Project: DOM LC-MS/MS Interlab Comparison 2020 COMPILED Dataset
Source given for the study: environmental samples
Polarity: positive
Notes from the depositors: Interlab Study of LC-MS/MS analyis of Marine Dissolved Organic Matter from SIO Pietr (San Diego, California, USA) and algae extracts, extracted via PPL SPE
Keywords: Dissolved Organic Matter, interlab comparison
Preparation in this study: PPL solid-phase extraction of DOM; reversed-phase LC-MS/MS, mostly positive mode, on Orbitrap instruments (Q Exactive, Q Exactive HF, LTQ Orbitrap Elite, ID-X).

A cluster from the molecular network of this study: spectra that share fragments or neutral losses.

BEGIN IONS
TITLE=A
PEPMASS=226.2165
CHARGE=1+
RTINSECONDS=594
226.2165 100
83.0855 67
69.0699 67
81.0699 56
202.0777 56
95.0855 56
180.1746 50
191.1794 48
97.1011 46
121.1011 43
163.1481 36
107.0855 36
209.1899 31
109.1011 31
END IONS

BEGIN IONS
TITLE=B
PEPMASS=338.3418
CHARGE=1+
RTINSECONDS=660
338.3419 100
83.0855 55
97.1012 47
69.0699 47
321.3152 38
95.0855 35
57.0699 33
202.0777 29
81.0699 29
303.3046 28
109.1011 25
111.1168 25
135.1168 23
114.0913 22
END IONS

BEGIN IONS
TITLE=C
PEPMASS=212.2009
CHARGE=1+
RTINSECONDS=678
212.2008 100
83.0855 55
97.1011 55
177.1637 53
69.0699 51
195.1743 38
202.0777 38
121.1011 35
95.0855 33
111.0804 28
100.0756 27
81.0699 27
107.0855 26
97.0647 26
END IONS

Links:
B = A +C8H16 (112.1253)
B = C +C9H18 (126.1409)

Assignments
B: [M+H]+ of FA 22:1 amide, C22H43NO; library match, given at the level the spectrum supports.
A: Peaks explained: 83.0855 C6H11+, 69.0699 C5H9+. C14H28NO+; most likely C14H27NO as [M+H]+. No structure assigned. Confidence 0.93.
C: Composition C13H26NO+; not identified further. May be an in-source fragment.
